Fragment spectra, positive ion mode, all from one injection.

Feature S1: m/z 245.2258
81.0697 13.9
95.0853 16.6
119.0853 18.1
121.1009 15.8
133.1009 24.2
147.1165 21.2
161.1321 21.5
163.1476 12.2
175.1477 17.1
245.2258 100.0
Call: The ion is best explained as C18H29+. Retention 6 s.
Assigned peaks: 81.0697: C6H9+; 95.0853: C7H11+; 119.0853: C9H11+; 133.1009: C10H13+; 147.1165: C11H15+; 161.1321: C12H17+; 163.1476: C12H19+; 175.1477: C13H19+; 245.2258: precursor

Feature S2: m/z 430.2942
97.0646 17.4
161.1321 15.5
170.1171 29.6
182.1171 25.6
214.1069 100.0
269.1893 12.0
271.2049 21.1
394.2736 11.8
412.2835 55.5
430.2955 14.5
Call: Level 3: C26H39NO4 | [M+H]+ | CCC(C)c1c(O)c(C(=O)C2C3C(C)CC(C)CC3C=CC2C2(C)OC2C)c(O)n1C or isomer. Retention 7 s.
Assigned peaks: 97.0646: C6H9O+; 161.1321: C12H17+; 170.1171: C9H16NO2+; 182.1171: C10H16NO2+; 214.1069: C10H16NO4+; 394.2736: C26H36NO2+; 412.2835: C26H38NO3+; 430.2955: precursor

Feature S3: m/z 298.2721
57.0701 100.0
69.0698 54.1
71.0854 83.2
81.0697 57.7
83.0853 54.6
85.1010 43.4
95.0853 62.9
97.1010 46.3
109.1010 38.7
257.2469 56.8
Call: Ion formula C18H36NO2+; adduct and structure open. Retention 7 s.
Assigned peaks: 57.0701: C4H9+; 69.0698: C5H9+; 71.0854: C5H11+; 81.0697: C6H9+; 83.0853: C6H11+; 85.1010: C6H13+; 95.0853: C7H11+; 97.1010: C7H13+; 109.1010: C8H13+; 257.2469: C16H33O2+

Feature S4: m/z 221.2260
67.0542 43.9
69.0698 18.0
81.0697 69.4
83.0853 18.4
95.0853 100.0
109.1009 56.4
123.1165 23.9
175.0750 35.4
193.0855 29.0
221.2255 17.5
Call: Ion formula C16H29+; adduct and structure open. Retention 7 s.
Assigned peaks: 67.0542: C5H7+; 69.0698: C5H9+; 81.0697: C6H9+; 83.0853: C6H11+; 95.0853: C7H11+; 109.1009: C8H13+; 123.1165: C9H15+; 221.2255: precursor
Possible structures for C16H30O [M+H-H2O]+ (probability): hexadeca-1,3-dien-6-ol, C=CC=CCC(O)CCCCCCCCCC, p=0.05; something else, p=0.95

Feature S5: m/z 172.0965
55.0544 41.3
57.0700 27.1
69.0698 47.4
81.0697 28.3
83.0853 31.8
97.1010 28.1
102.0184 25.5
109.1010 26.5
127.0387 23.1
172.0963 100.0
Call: Ion formula C8H14NO3+; adduct and structure open. Retention 8 s.
Assigned peaks: 55.0544: C4H7+; 57.0700: C4H9+; 69.0698: C5H9+; 81.0697: C6H9+; 83.0853: C6H11+; 97.1010: C7H13+; 102.0184: C3H4NO3+; 127.0387: C6H7O3+; 172.0963: precursor

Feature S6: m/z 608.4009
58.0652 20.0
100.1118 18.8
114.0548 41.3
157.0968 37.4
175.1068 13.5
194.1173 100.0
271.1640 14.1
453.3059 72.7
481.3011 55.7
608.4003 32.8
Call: C31H54N5O7+; most likely C31H53N5O7 as [M+H]+. No structure assigned. Class: Peptidomimetics. Retention 8 s.
Assigned peaks: 58.0652: C3H8N+; 100.1118: C6H14N+; 114.0548: C5H8NO2+; 157.0968: C7H13N2O2+; 175.1068: C7H15N2O3+; 194.1173: C11H16NO2+; 271.1640: C13H23N2O4+; 453.3059: C23H41N4O5+; 481.3011: C24H41N4O6+; 608.4003: precursor
Possible structures for C31H53N5O7 [M+H]+ (probability): CCC(C)C1NC(=O)C2CCCN2C(=O)C(C(C)CC)OC(=O)CCNC(=O)C(C)N(C)C(=O)C(C(C)CC)N(C)C1=O, p=0.07; CCC(C)C1N=C(O)C2CCCN2C(=O)C(CC(C)C)OC(=O)CCN=C(O)C(C)N(C)C(=O)C(C(C)CC)N(C)C1=O, p=0.06; something else, p=0.87

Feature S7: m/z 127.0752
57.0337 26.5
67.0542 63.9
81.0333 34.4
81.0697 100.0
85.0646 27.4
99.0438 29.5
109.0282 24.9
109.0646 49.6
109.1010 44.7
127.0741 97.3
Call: Ion formula C7H11O2+; adduct and structure open. Retention 8 s.
Assigned peaks: 57.0337: C3H5O+; 67.0542: C5H7+; 81.0333: C5H5O+; 81.0697: C6H9+; 85.0646: C5H9O+; 99.0438: C5H7O2+; 109.0646: C7H9O+; 127.0741: precursor

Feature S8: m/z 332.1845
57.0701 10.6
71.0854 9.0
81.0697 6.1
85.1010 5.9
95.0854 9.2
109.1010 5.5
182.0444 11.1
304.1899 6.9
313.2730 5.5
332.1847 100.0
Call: Ion formula C19H26NO4+; adduct and structure open. Retention 8 s.
Assigned peaks: 57.0701: C4H9+; 71.0854: C5H11+; 81.0697: C6H9+; 85.1010: C6H13+; 95.0854: C7H11+; 109.1010: C8H13+; 182.0444: C8H8NO4+; 304.1899: C18H26NO3+; 332.1847: precursor

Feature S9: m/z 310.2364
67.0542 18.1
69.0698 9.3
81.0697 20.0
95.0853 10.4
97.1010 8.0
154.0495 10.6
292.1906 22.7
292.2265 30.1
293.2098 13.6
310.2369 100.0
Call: Ion formula C18H32NO3+; adduct and structure open. Retention 8 s.
Assigned peaks: 67.0542: C5H7+; 69.0698: C5H9+; 81.0697: C6H9+; 95.0853: C7H11+; 97.1010: C7H13+; 154.0495: C7H8NO3+; 292.2265: C18H30NO2+; 293.2098: C18H29O3+; 310.2369: precursor

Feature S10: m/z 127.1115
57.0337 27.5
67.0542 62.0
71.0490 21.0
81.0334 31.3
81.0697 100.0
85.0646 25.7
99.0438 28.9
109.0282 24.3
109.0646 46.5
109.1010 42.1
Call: C8H15O+; most likely C8H14O as [M+H]+. No structure assigned. Retention 9 s.
Assigned peaks: 57.0337: C3H5O+; 67.0542: C5H7+; 71.0490: C4H7O+; 81.0697: C6H9+; 85.0646: C5H9O+; 109.1010: C8H13+

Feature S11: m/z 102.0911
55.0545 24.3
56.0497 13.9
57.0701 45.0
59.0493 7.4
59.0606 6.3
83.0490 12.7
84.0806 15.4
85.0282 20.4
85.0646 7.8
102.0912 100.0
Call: Ion formula C5H12NO+; adduct and structure open. Retention 9 s.
Assigned peaks: 55.0545: C4H7+; 56.0497: C3H6N+; 57.0701: C4H9+; 59.0493: C3H7O+; 84.0806: C5H10N+; 85.0646: C5H9O+; 102.0912: precursor

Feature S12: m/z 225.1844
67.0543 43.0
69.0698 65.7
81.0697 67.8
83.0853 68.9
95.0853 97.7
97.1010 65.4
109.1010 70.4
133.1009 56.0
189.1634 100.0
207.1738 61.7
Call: Ion formula C14H25O2+; adduct and structure open. Retention 9 s.
Assigned peaks: 67.0543: C5H7+; 69.0698: C5H9+; 81.0697: C6H9+; 83.0853: C6H11+; 95.0853: C7H11+; 97.1010: C7H13+; 109.1010: C8H13+; 189.1634: C14H21+; 207.1738: C14H23O+

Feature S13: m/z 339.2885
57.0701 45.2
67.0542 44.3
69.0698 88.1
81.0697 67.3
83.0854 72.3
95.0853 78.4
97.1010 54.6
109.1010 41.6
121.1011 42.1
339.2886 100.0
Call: C21H39O3+; most likely C21H40O4 as [M+H-H2O]+. No structure assigned. Class: Glycerolipids. Retention 10 s.
Assigned peaks: 57.0701: C4H9+; 67.0542: C5H7+; 69.0698: C5H9+; 81.0697: C6H9+; 83.0854: C6H11+; 95.0853: C7H11+; 97.1010: C7H13+; 109.1010: C8H13+; 339.2886: precursor

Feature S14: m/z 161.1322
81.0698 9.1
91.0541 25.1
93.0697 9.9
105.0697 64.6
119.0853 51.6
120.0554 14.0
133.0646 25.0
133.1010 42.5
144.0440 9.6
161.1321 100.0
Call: Ion formula C12H17+; adduct and structure open. Retention 10 s.
Assigned peaks: 81.0698: C6H9+; 91.0541: C7H7+; 93.0697: C7H9+; 105.0697: C8H9+; 119.0853: C9H11+; 133.1010: C10H13+; 161.1321: precursor

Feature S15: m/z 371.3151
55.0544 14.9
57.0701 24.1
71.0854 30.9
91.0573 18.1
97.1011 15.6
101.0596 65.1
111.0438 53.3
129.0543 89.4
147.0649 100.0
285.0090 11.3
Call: Level 3: C22H42O4 | [M+H]+ | Di(2-ethylhexyl) adipate or isomer | CCCCC(CC)COC(=O)CCCCC(=O)OCC(CC)CCCC. Belongs to Lipids and lipid-like molecules / Fatty Acyls. Retention 10 s.
Assigned peaks: 55.0544: C4H7+; 57.0701: C4H9+; 71.0854: C5H11+; 101.0596: C5H9O2+; 111.0438: C6H7O2+; 129.0543: C6H9O3+; 147.0649: C6H11O4+

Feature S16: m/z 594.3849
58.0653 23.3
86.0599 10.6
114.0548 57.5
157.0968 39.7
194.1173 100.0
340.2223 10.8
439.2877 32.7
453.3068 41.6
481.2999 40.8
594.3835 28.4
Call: Tentative: Destruxin B (C30H51N5O7, [M+H]+), CCC(C)C1NC(=O)C2CCCN2C(=O)C(CC(C)C)OC(=O)CCNC(=O)C(C)N(C)C(=O)C(C(C)C)N(C)C1=O, or a close isomer. Class: Organic acids and derivatives > Peptidomimetics. Retention 11 s.
Assigned peaks: 58.0653: C3H8N+; 86.0599: C4H8NO+; 114.0548: C5H8NO2+; 157.0968: C7H13N2O2+; 194.1173: C11H16NO2+; 340.2223: C17H30N3O4+; 453.3068: C23H41N4O5+; 481.2999: C24H41N4O6+; 594.3835: precursor

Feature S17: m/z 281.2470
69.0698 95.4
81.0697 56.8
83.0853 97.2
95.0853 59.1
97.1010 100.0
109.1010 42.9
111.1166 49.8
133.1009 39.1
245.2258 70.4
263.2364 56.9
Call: Ion formula C18H33O2+; adduct and structure open. Class: Fatty Acyls. Retention 13 s.
Assigned peaks: 69.0698: C5H9+; 81.0697: C6H9+; 83.0853: C6H11+; 95.0853: C7H11+; 97.1010: C7H13+; 109.1010: C8H13+; 111.1166: C8H15+; 133.1009: C10H13+; 245.2258: C18H29+; 263.2364: C18H31O+

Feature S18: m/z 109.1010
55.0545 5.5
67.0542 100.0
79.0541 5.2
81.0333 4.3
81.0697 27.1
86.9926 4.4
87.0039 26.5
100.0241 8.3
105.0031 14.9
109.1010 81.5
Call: Ion formula C8H13+; adduct and structure open. May be an in-source fragment. Retention 14 s.
Assigned peaks: 55.0545: C4H7+; 67.0542: C5H7+; 79.0541: C6H7+; 81.0697: C6H9+; 109.1010: precursor

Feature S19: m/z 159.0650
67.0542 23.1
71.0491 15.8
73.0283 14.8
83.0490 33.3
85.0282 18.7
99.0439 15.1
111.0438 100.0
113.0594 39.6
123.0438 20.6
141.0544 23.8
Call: C7H11O4+; most likely C7H10O4 as [M+H]+. No structure assigned. Retention 16 s.
Assigned peaks: 67.0542: C5H7+; 71.0491: C4H7O+; 73.0283: C3H5O2+; 83.0490: C5H7O+; 85.0282: C4H5O2+; 99.0439: C5H7O2+; 111.0438: C6H7O2+; 113.0594: C6H9O2+; 123.0438: C7H7O2+; 141.0544: C7H9O3+

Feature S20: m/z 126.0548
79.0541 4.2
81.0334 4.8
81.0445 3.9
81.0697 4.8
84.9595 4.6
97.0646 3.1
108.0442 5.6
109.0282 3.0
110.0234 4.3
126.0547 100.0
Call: C6H8NO2+; most likely C6H7NO2 as [M+H]+. No structure assigned. Retention 16 s.
Assigned peaks: 81.0334: C5H5O+; 108.0442: C6H6NO+; 109.0282: C6H5O2+; 110.0234: C5H4NO2+; 126.0547: precursor

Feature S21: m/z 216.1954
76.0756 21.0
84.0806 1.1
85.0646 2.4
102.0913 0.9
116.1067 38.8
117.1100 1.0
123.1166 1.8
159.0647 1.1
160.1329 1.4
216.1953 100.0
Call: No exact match. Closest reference: 4-Hydroxy-1-(2-hydroxyethyl)-2,2,6,6-tetramethylpiperidine, CC1(C)CC(O)CC(C)(C)N1CCO ([M+H]+ 202.1802), shifted by +14.0157 (+CH2). 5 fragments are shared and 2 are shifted. That gives C12H25NO2 ([M+H]+). The scaffold is a hypothesis. Retention 17 s.
Assigned peaks: 76.0756: C3H10NO+; 84.0806: C5H10N+; 85.0646: C5H9O+; 102.0913: C5H12NO+; 116.1067: C6H14NO+; 123.1166: C9H15+; 216.1953: precursor

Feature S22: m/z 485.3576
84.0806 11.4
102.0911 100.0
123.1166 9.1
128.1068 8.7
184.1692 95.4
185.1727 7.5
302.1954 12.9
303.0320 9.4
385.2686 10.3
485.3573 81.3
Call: C26H49N2O6+; most likely C26H48N2O6 as [M+H]+. No structure assigned. Class: Piperidines. Retention 18 s.
Assigned peaks: 84.0806: C5H10N+; 102.0911: C5H12NO+; 123.1166: C9H15+; 128.1068: C7H14NO+; 184.1692: C11H22NO+; 302.1954: C15H28NO5+; 385.2686: C20H37N2O5+; 485.3573: precursor
Possible structures for C26H48N2O6 [M+H]+ (probability): CC1(C)CC(OC(=O)CCC(=O)OC2CC(C)(C)N(CCO)C(C)(C)C2)CC(C)(C)N1CCO, p=0.49; CCON1C(C)(C)CC(OC(=O)CCC(=O)OC2CC(C)(C)N(OCC)C(C)(C)C2)CC1(C)C, p=0.05; something else, p=0.46

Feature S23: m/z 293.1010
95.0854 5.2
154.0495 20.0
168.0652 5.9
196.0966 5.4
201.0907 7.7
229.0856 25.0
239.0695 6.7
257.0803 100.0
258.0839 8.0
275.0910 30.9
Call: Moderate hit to Altenuene, COc1cc(O)c2c(c1)C1=CC(O)C(O)CC1(C)OC2=O; C15H16O6 as [M+H]+. The formula is firmer than the structure. Compound class: Benzopyrans. Retention 19 s.
Assigned peaks: 201.0907: C13H13O2+; 229.0856: C14H13O3+; 239.0695: C15H11O3+; 257.0803: C15H13O4+; 275.0910: C15H15O5+

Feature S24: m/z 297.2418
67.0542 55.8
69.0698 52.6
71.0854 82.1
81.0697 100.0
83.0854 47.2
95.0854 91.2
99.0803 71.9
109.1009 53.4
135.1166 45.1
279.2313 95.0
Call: Ion formula C18H33O3+; adduct and structure open. Retention 20 s.
Assigned peaks: 67.0542: C5H7+; 69.0698: C5H9+; 71.0854: C5H11+; 81.0697: C6H9+; 83.0854: C6H11+; 95.0854: C7H11+; 99.0803: C6H11O+; 109.1009: C8H13+; 135.1166: C10H15+; 279.2313: C18H31O2+

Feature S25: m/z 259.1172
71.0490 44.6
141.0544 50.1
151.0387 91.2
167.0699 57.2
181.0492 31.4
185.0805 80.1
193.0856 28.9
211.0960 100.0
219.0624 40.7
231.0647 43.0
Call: Ion formula C12H19O6+; adduct and structure open. Retention 22 s.
Assigned peaks: 71.0490: C4H7O+; 141.0544: C7H9O3+; 167.0699: C9H11O3+; 181.0492: C9H9O4+; 185.0805: C9H13O4+; 193.0856: C11H13O3+; 211.0960: C11H15O4+

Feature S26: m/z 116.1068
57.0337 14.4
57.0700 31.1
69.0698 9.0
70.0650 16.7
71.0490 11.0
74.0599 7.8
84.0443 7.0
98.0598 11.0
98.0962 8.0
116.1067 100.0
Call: Ion formula C6H14NO+; adduct and structure open. Retention 22 s.
Assigned peaks: 57.0337: C3H5O+; 57.0700: C4H9+; 69.0698: C5H9+; 70.0650: C4H8N+; 71.0490: C4H7O+; 74.0599: C3H8NO+; 98.0962: C6H12N+; 116.1067: precursor

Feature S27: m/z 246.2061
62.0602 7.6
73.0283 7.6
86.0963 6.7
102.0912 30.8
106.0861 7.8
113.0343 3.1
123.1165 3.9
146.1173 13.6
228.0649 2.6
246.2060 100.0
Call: Ion formula C13H28NO3+; adduct and structure open. Retention 23 s.
Assigned peaks: 62.0602: C2H8NO+; 73.0283: C3H5O2+; 86.0963: C5H12N+; 102.0912: C5H12NO+; 106.0861: C4H12NO2+; 123.1165: C9H15+; 146.1173: C7H16NO2+; 246.2060: precursor

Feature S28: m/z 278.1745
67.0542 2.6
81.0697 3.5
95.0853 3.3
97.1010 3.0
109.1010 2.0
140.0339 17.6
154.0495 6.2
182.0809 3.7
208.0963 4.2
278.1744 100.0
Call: C16H24NO3+; most likely C16H23NO3 as [M+H]+. No structure assigned. Retention 25 s.
Assigned peaks: 67.0542: C5H7+; 81.0697: C6H9+; 95.0853: C7H11+; 97.1010: C7H13+; 109.1010: C8H13+; 140.0339: C6H6NO3+; 154.0495: C7H8NO3+; 182.0809: C9H12NO3+; 208.0963: C11H14NO3+; 278.1744: precursor
Possible structures for C16H23NO3 [M+H]+ (probability): Cordypyridone B, C=CC1(C)CC(C)CC(C)C1c1c(O)ccn(O)c1=O, p=0.33; CC1CC(C)C2c3c(ccn(O)c3=O)OC(C)C2(C)C1, p=0.16; C=CCC1CC(C)CC(C)C1c1c(O)ccn(O)c1=O, p=0.12; Hypocrellutin A, CC1CC(C)C2c3c(ccn(O)c3=O)OC(C)(C1)C2C, p=0.10; something else, p=0.29

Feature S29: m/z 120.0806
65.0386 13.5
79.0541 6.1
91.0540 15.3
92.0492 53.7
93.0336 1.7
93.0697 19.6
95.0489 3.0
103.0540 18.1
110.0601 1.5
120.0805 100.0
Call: Ion formula C8H10N+; adduct and structure open. Retention 29 s.
Assigned peaks: 65.0386: C5H5+; 79.0541: C6H7+; 91.0540: C7H7+; 92.0492: C6H6N+; 93.0697: C7H9+; 103.0540: C8H7+; 120.0805: precursor

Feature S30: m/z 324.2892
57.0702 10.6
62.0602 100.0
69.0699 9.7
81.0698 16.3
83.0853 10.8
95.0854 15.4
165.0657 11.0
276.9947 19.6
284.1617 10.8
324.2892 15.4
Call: NAE 18:2, C20H37NO2, [M+H]+; N-acylethanolamine by its class-specific fragments. Retention 29 s.
Assigned peaks: 57.0702: C4H9+; 62.0602: C2H8NO+; 69.0699: C5H9+; 81.0698: C6H9+; 83.0853: C6H11+; 95.0854: C7H11+; 324.2892: precursor

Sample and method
Organism or sample type: Alternaria
Mass spectrometer: Q Exactive
Preparation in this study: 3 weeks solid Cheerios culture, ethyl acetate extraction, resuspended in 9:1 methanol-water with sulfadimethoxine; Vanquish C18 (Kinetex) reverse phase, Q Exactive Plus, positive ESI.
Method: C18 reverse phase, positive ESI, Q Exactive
Extract: ethyl acetate
Time: 3 weeks
Material: fungal culture extract
Project: Chemical and Genetic Fungal Diversity
